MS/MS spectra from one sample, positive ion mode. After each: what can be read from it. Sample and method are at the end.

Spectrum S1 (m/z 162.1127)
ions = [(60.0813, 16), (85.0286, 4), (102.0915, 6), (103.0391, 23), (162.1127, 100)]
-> The ion is C7H16NO3+. Confidence 1.00. Elutes at 0.6 min.
Peak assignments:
60.0813 C3H10N+
85.0286 C4H5O2+ loss of C3H11NO
102.0915 C5H12NO+ loss of C2H4O2
103.0391 C4H7O3+ loss of C3H9N
162.1127 precursor

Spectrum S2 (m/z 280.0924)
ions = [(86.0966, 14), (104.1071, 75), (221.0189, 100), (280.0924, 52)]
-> [M+Na]+ of C8H20NO6P: Glycero-3-phosphocholine, C[N+](C)(C)CCOP(=O)([O-])OCC(O)CO. Likely class: Glycerophospholipids. Confidence 0.98. Elutes at 0.6 min.
Peak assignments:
86.0966 C5H12N+
104.1071 C5H14NO+ choline
221.0189 C5H11NaO6P+ from *CCOP(=O)([O-])OCC(O)CO
280.0924 precursor
Ranked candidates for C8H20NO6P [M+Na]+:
0.98 Glycero-3-phosphocholine, C[N+](C)(C)CCOP(=O)([O-])OCC(O)CO
0.02 not listed

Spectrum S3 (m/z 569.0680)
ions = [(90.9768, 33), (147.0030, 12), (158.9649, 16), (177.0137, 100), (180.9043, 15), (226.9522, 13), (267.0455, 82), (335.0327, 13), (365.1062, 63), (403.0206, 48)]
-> Unassigned. Elutes at 0.6 min.

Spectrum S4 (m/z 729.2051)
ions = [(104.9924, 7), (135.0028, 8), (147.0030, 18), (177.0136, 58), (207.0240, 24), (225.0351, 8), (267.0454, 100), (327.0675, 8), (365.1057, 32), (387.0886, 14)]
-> Unassigned. Elutes at 0.6 min.

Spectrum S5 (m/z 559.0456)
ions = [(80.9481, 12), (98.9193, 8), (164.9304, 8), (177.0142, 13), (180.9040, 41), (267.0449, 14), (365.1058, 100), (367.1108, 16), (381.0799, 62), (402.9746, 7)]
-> No annotation. Elutes at 0.6 min.

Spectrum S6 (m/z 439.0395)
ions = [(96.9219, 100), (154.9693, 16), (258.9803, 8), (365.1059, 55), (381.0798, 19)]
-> Not annotated. Elutes at 0.7 min.

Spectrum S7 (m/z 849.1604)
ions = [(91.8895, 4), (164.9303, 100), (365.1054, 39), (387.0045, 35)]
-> No confident match or formula. Elutes at 0.7 min.

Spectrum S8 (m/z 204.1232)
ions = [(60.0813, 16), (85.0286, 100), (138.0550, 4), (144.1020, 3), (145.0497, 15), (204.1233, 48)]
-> The ion is C9H18NO4+. Likely class: Carboxylic acids and derivatives. Confidence 1.00. Elutes at 0.7 min.
Peak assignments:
60.0813 C3H10N+
85.0286 C4H5O2+
145.0497 C6H9O4+ loss of C3H9N
204.1233 precursor

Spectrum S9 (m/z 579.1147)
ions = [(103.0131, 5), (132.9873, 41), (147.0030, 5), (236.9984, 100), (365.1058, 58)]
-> Unknown. Elutes at 0.7 min.

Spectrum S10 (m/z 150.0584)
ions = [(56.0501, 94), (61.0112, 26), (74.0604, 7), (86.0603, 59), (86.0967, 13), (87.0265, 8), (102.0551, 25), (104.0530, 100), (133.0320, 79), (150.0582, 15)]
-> Level 2: Methionine | C5H11NO2S | [M+H]+ | CSCCC(N)C(=O)O. Compound class: Carboxylic acids and derivatives. Elutes at 0.8 min.
Peak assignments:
56.0501 C3H6N+ loss of C2H6O2S
61.0112 C2H5S+ loss of C3H7NO2
74.0604 C3H8NO+ loss of C2H4OS
87.0265 C4H7S+ loss of CH5NO2
102.0551 C4H8NO2+ loss of CH4S
104.0530 C4H10NS+ loss of CH2O2
133.0320 C5H9O2S+ loss of NH3
150.0582 precursor

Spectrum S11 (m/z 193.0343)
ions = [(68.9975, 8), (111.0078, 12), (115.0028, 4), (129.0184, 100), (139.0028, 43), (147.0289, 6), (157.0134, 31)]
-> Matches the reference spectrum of Citric acid. Formula C6H8O7, ion [M+H]+, structure O=C(O)CC(O)(CC(=O)O)C(=O)O. Class: Organic acids and derivatives / Carboxylic acids and derivatives. Elutes at 0.9 min.
Peak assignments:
68.9975 C3HO2+
111.0078 C5H3O3+ loss of CH6O4
115.0028 C4H3O4+ loss of C2H6O3
129.0184 C5H5O4+ loss of CH2O2 + H2O
147.0289 C5H7O5+ loss of CH2O2
157.0134 C6H5O5+ loss of 2 H2O

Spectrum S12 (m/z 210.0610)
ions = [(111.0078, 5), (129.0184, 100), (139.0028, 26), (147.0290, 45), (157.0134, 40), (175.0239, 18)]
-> Neutral formula C6H8O7 ([M+NH4]+); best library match Citric acid, SMILES O=C(O)CC(O)(CC(=O)O)C(=O)O. (Organic acids and derivatives > Carboxylic acids and derivatives). Elutes at 0.9 min.
Peak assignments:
111.0078 C5H3O3+ loss of CH9NO4
129.0184 C5H5O4+ loss of CH7NO3
147.0290 C5H7O5+ loss of CH5NO2
157.0134 C6H5O5+ loss of 2 H2O + NH3
175.0239 C6H7O6+ loss of H2O + NH3

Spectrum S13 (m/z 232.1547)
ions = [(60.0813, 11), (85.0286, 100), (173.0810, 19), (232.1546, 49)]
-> Fragments are those of a acylcarnitine. Mass fits CAR 4:0, C11H21NO4, as [M+H]+. Elutes at 0.9 min.
Peak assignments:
60.0813 C3H10N+
85.0286 C4H5O2+
173.0810 C8H13O4+ loss of C3H9N
232.1546 precursor

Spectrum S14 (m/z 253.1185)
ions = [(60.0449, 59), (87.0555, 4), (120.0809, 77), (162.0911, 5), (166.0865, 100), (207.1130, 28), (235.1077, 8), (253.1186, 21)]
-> [M+H]+ of C12H16N2O4. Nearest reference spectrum Ser-phe, C(c1ccccc1)C(NC(=O)C(N)CO)C(=O)O; the fit is partial, so an isomer is as likely. (Organic acids and derivatives > Carboxylic acids and derivatives). Elutes at 1.3 min.
Peak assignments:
60.0449 C2H6NO+
87.0555 C3H7N2O+
120.0809 C8H10N+
162.0911 C10H12NO+ loss of C2H5NO3
166.0865 C9H12NO2+ loss of C3H5NO2
207.1130 C11H15N2O2+ loss of CH2O2
235.1077 C12H15N2O3+ loss of H2O
253.1186 precursor

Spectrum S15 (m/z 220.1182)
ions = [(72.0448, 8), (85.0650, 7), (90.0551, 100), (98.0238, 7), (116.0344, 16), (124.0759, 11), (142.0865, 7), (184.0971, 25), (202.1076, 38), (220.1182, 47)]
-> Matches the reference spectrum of pantothenic acid. Formula C9H17NO5, ion [M+H]+, structure CC(C)(CO)C(O)C(=O)NCCC(=O)O. Class: Organooxygen compounds. Elutes at 1.3 min.
Peak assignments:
72.0448 C3H6NO+
85.0650 C5H9O+
90.0551 C3H8NO2+
98.0238 C4H4NO2+
116.0344 C4H6NO3+ from *C(=O)NCCC(=O)O
124.0759 C7H10NO+ loss of C2H8O4
142.0865 C7H12NO2+ loss of C2H6O3
184.0971 C9H14NO3+ loss of 2 H2O
202.1076 C9H16NO4+ loss of H2O
220.1182 precursor

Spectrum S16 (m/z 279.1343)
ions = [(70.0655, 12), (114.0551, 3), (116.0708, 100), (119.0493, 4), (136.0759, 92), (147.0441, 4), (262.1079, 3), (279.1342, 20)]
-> tyrosyl-proline, C14H18N2O4, [M+H]+, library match (level 2). SMILES NC(Cc1ccc(O)cc1)C(=O)N1CCCC1C(=O)O. Belongs to Organic acids and derivatives / Carboxylic acids and derivatives. Elutes at 1.3 min.
Peak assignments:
70.0655 C4H8N+ pyrrolinium (proline/pyrrolidine immonium)
114.0551 C5H8NO2+ from *N1CCCC1C(=O)O
116.0708 C5H10NO2+ from *N1CCCC1C(=O)O
119.0493 C8H7O+
136.0759 C8H10NO+ tyrosine immonium
147.0441 C9H7O2+
262.1079 C14H16NO4+ loss of NH3
279.1342 precursor

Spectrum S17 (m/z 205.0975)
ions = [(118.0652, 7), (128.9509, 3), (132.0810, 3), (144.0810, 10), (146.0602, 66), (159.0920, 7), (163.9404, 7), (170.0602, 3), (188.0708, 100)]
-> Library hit: Tryptophan; C11H12N2O2; [M+H]+; NC(Cc1c[nH]c2ccccc12)C(=O)O. The spectrum does not separate it from O=C(O)CNCc1c[nH]c2ccccc12. (Organoheterocyclic compounds / Indoles and derivatives). Elutes at 1.6 min.
Peak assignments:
118.0652 C8H8N+ loss of C3H5NO2
132.0810 C9H10N+ loss of C2H3NO2
144.0810 C10H10N+ loss of CH3NO2
146.0602 C9H8NO+ loss of C2H5NO
159.0920 C10H11N2+ loss of CH2O2
170.0602 C11H8NO+ loss of H2O + NH3
188.0708 C11H10NO2+ loss of NH3

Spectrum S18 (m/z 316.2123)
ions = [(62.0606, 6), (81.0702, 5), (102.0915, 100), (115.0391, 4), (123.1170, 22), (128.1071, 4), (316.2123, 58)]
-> Likely formula C16H29NO5 ([M+H]+, ion C16H30NO5+). Likely class: Fatty Acyls. Confidence 0.91. Elutes at 2.1 min.
Peak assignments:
62.0606 C2H8NO+
81.0702 C6H9+
102.0915 C5H12NO+
123.1170 C9H15+
316.2123 precursor
Ranked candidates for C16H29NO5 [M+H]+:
0.11 COC(=O)CCC(=O)OCCN1C(C)(C)CC(O)CC1(C)C
0.03 CC1(C)CC(OC(=O)CCCC(=O)O)CC(C)(C)N1CCO (in silico)
0.03 COC(=O)CCC(=O)OC1CC(C)(C)N(CCO)C(C)(C)C1 (in silico)
0.83 not listed

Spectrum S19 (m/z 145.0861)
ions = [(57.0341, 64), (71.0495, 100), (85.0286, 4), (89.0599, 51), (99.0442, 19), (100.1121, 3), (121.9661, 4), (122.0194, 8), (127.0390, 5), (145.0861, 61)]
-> The ion is C7H13O3+. Confidence 1.00. Elutes at 2.3 min.
Peak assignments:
57.0341 C3H5O+ loss of C4H8O2
71.0495 C4H7O+ loss of C3H6O2
89.0599 C4H9O2+ loss of C3H4O
99.0442 C5H7O2+ loss of C2H6O
145.0861 precursor

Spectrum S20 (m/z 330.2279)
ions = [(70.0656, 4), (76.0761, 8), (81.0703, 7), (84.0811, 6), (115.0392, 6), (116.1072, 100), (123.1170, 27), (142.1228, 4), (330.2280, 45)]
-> Likely formula C17H31NO5 ([M+H]+, ion C17H32NO5+). Likely class: Fatty Acyls. Confidence 0.97. Elutes at 3.4 min.
Peak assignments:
76.0761 C3H10NO+
81.0703 C6H9+
84.0811 C5H10N+
115.0392 C5H7O3+
116.1072 C6H14NO+
123.1170 C9H15+
330.2280 precursor
Ranked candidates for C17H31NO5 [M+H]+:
0.09 COCCN1C(C)(C)CC(OC(=O)CCCC(=O)O)CC1(C)C (in silico)
0.06 COCCN1C(C)(C)CC(OC(=O)CCC(=O)OC)CC1(C)C (in silico)
0.85 not listed

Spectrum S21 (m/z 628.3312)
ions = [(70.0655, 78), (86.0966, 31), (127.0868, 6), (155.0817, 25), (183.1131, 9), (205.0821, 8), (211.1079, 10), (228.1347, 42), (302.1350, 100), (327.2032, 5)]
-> Likely formula C27H45N7O10 ([M+H]+, ion C27H46N7O10+). Likely class: Carboxylic acids and derivatives. Confidence 1.00. Elutes at 3.9 min.
Peak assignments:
70.0655 C4H8N+
86.0966 C5H12N+
127.0868 C6H11N2O+
155.0817 C7H11N2O2+
183.1131 C9H15N2O2+
205.0821 C7H13N2O5+
211.1079 C10H15N2O3+
228.1347 C10H18N3O3+
302.1350 C12H20N3O6+
327.2032 C15H27N4O4+

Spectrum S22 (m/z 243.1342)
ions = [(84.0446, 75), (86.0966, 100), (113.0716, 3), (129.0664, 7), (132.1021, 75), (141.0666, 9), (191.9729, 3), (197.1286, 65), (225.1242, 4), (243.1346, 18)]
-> Likely formula C11H18N2O4 ([M+H]+, ion C11H19N2O4+). Likely class: Carboxylic acids and derivatives. Confidence 0.82. Elutes at 3.9 min.
Peak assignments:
84.0446 C4H6NO+
86.0966 C5H12N+
129.0664 C5H9N2O2+
132.1021 C6H14NO2+
141.0666 C6H9N2O2+
197.1286 C10H17N2O2+ loss of CH2O2
243.1346 precursor
Ranked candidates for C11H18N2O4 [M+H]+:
0.05 3-(5-butan-2-yl-3,6-dioxopiperazin-2-yl)propanoic acid, CCC(C)C1NC(=O)C(CCC(=O)O)NC1=O
0.05 PyroglutamylIsoleucine, CCC(C)C(NC(=O)C1CCC(=O)N1)C(=O)O
0.05 Pyroglutamylleucine, CC(C)CC(NC(=O)C1CCC(=O)N1)C(=O)O
0.85 not listed

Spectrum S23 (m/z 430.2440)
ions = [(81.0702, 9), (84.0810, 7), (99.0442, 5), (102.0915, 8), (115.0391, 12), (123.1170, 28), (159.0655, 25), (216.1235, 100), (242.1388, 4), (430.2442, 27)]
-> The ion is C21H36NO8+. Likely class: Carboxylic acids and derivatives. Confidence 0.99. Elutes at 4.6 min.
Peak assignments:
81.0702 C6H9+
84.0810 C5H10N+
99.0442 C5H7O2+
102.0915 C5H12NO+
115.0391 C5H7O3+
123.1170 C9H15+
159.0655 C7H11O4+
216.1235 C10H18NO4+
242.1388 C12H20NO4+
430.2442 precursor

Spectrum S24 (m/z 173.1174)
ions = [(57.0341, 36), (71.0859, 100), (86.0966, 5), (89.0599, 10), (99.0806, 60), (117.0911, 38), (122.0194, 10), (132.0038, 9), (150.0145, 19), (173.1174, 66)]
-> The ion is C9H17O3+. Confidence 1.00. Elutes at 5.8 min.
Peak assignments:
57.0341 C3H5O+
71.0859 C5H11+
89.0599 C4H9O2+ loss of C5H8O
99.0806 C6H11O+ loss of C3H6O2
117.0911 C6H13O2+ loss of C3H4O
173.1174 precursor
Ranked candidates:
0.28 [(2R)-2,3-dihydroxypropyl] hexanoate, CCCCCC(=O)OCC(O)CO as [M+H-H2O]+
0.07 oxiran-2-ylmethyl hexanoate, CCCCCC(=O)OCC1CO1 as [M+H]+
0.65 not listed

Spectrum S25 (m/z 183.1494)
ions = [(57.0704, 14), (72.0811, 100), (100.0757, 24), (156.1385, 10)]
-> The ion is C10H19N2O+. Confidence 1.00. Elutes at 5.8 min.
Peak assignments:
57.0704 C4H9+
72.0811 C4H10N+
100.0757 C5H10NO+ loss of C5H9N
156.1385 C9H18NO+ loss of HCN

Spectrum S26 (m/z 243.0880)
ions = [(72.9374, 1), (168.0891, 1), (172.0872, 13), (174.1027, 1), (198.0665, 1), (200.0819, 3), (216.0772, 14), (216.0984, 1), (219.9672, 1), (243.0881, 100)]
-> lumichrome, C12H10N4O2, [M+H]+, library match (level 2). SMILES Cc1cc2nc3[nH]c(=O)[nH]c(=O)c3nc2cc1C. (Organoheterocyclic compounds / Pteridines and derivatives). Elutes at 5.8 min.
Peak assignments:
172.0872 C10H10N3+ loss of C2HNO2
198.0665 C11H8N3O+ loss of CH3NO
200.0819 C11H10N3O+ loss of HNCO
216.0772 C11H10N3O2+ loss of HCN
243.0881 precursor

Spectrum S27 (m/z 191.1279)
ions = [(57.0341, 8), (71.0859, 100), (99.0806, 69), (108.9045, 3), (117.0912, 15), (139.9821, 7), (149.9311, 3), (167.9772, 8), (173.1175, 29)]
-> Likely formula C9H18O4 ([M+H]+, ion C9H19O4+). Confidence 0.99. Elutes at 5.8 min.
Peak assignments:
57.0341 C3H5O+
71.0859 C5H11+
99.0806 C6H11O+ loss of C3H8O3
117.0912 C6H13O2+ loss of C3H6O2
173.1175 C9H17O3+ loss of H2O
Ranked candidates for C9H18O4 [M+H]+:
0.49 [(2R)-2,3-dihydroxypropyl] hexanoate, CCCCCC(=O)OCC(O)CO
0.51 not listed

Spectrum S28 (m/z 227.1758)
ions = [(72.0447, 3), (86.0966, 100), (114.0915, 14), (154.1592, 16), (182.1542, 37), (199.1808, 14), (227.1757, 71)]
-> The ion is C12H23N2O2+. Likely class: Carboxylic acids and derivatives. Confidence 1.00. Elutes at 6.3 min.
Peak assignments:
86.0966 C5H12N+
114.0915 C6H12NO+
154.1592 C10H20N+ loss of C2H3NO2
182.1542 C11H20NO+ loss of CH3NO
199.1808 C11H23N2O+ loss of CO
227.1757 precursor

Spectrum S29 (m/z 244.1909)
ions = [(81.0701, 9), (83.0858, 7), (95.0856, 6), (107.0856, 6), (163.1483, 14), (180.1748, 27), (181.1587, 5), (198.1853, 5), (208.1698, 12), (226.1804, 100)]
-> Likely formula C13H25NO3 ([M+H]+, ion C13H26NO3+). Likely class: Fatty Acyls. Confidence 0.99. Elutes at 8.0 min.
Peak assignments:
81.0701 C6H9+
83.0858 C6H11+
95.0856 C7H11+
107.0856 C8H11+
163.1483 C12H19+ loss of CH7NO3
180.1748 C12H22N+ loss of CH2O2 + H2O
181.1587 C12H21O+ loss of CH5NO2
198.1853 C12H24NO+ loss of CH2O2
208.1698 C13H22NO+ loss of 2 H2O
226.1804 C13H24NO2+ loss of H2O
Ranked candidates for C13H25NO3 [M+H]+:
0.21 13-amino-13-oxotridecanoic acid, NC(=O)CCCCCCCCCCCC(=O)O (in silico)
0.79 not listed

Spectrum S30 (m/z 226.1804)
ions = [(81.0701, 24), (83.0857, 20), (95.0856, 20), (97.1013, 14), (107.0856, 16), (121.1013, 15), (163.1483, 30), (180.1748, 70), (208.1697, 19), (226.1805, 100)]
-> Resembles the [M+H-H2O]+ spectrum of FA 13:1;O2 (m/z 227.1642); the precursor differs by +HN -O. Ion formula C13H24NO2+. The scaffold is a hypothesis. Co-elutes with S29, which gives this ion as a fragment: possibly formed in the source. Elutes at 8.0 min.
Peak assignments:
81.0701 C6H9+
83.0857 C6H11+
95.0856 C7H11+
97.1013 C7H13+
107.0856 C8H11+
121.1013 C9H13+
163.1483 C12H19+ loss of CH5NO2
180.1748 C12H22N+ loss of CH2O2
226.1805 precursor

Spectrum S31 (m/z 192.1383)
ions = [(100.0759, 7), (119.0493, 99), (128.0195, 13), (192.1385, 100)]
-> The ion is C12H18NO+. Likely class: Benzene and substituted derivatives. Confidence 1.00. Elutes at 8.1 min.
Peak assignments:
100.0759 C5H10NO+ loss of C7H8
119.0493 C8H7O+ loss of C4H11N
192.1385 precursor

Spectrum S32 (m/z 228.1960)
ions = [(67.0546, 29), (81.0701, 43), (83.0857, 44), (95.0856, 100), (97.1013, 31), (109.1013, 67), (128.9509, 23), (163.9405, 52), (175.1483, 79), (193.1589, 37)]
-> The ion is C13H26NO2+. Likely class: Fatty Acyls. Confidence 1.00. Elutes at 8.7 min.
Peak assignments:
67.0546 C5H7+
81.0701 C6H9+
83.0857 C6H11+
95.0856 C7H11+
97.1013 C7H13+
109.1013 C8H13+
175.1483 C13H19+ loss of 2 H2O + NH3
193.1589 C13H21O+ loss of H2O + NH3

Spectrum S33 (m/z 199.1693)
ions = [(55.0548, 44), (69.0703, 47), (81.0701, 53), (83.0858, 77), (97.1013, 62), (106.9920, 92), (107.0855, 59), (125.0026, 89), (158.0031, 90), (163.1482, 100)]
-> The ion is C12H23O2+. Confidence 1.00. Elutes at 9.3 min.
Peak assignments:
55.0548 C4H7+
69.0703 C5H9+
81.0701 C6H9+
83.0858 C6H11+
97.1013 C7H13+
107.0855 C8H11+ loss of C4H12O2
163.1482 C12H19+ loss of 2 H2O

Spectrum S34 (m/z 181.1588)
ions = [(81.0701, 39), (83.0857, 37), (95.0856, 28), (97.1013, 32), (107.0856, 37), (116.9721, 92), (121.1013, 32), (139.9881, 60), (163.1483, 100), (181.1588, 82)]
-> The ion is C12H21O+. Confidence 1.00. Elutes at 9.3 min.
Peak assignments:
81.0701 C6H9+
83.0857 C6H11+ loss of C6H10O
95.0856 C7H11+ loss of C5H10O
97.1013 C7H13+ loss of C5H8O
107.0856 C8H11+ loss of C4H10O
121.1013 C9H13+ loss of C3H8O
163.1483 C12H19+ loss of H2O
181.1588 precursor

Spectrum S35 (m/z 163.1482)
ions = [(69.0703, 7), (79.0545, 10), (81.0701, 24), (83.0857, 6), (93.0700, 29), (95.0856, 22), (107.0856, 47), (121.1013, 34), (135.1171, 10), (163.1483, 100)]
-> The ion is C12H19+. Confidence 0.99. May be an in-source fragment of S33. Elutes at 9.3 min.
Peak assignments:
69.0703 C5H9+ loss of C7H10
79.0545 C6H7+ loss of C6H12
81.0701 C6H9+ loss of C6H10
83.0857 C6H11+ loss of C6H8
93.0700 C7H9+ loss of C5H10
95.0856 C7H11+ loss of C5H8
107.0856 C8H11+ loss of C4H8
121.1013 C9H13+ loss of C3H6
135.1171 C10H15+ loss of C2H4
163.1483 precursor

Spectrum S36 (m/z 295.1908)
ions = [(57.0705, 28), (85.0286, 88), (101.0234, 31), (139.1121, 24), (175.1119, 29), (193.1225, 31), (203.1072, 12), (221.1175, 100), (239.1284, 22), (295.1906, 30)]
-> Likely formula C17H26O4 ([M+H]+, ion C17H27O4+). Confidence 0.88. Elutes at 10.2 min.
Peak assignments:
57.0705 C4H9+
85.0286 C4H5O2+
101.0234 C4H5O3+
139.1121 C9H15O+
175.1119 C12H15O+
193.1225 C12H17O2+
221.1175 C13H17O3+ loss of C4H10O
239.1284 C13H19O4+ loss of C4H8
295.1906 precursor

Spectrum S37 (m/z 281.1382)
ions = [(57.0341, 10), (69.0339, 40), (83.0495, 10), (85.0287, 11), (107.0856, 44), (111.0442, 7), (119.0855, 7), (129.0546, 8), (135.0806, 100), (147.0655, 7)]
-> The ion is C15H21O5+. Confidence 1.00. Elutes at 10.3 min.
Peak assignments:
57.0341 C3H5O+
69.0339 C4H5O+
83.0495 C5H7O+
85.0287 C4H5O2+
107.0856 C8H11+
111.0442 C6H7O2+
119.0855 C9H11+
129.0546 C6H9O3+
135.0806 C9H11O+
147.0655 C6H11O4+
Ranked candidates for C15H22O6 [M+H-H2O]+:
0.27 Cc1ccc(C2OC(CO)C(O)C(C(O)CO)O2)cc1C
0.09 Cc1ccc(C2OCC(O)C(C(O)C(O)CO)O2)cc1C
0.07 Cc1ccc(C2OCC(O)C(C(O)C(O)CO)O2)c(C)c1
0.57 not listed

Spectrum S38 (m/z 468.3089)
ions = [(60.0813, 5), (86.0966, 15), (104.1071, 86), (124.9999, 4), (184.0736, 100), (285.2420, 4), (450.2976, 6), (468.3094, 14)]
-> Fragments are those of a lysophosphatidylcholine. Mass fits LPC 14:0, C22H46NO7P, as [M+H]+. Elutes at 10.4 min.
Peak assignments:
60.0813 C3H10N+
86.0966 C5H12N+
104.1071 C5H14NO+
124.9999 C2H6O4P+
184.0736 C5H15NO4P+
450.2976 C22H45NO6P+ loss of H2O
468.3094 precursor

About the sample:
Instrument: Q Exactive
Material: Cheese
Method: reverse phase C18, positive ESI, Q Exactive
Extract: methanol-water 1:1
Data set: Burger ingredients common human diet
Tags: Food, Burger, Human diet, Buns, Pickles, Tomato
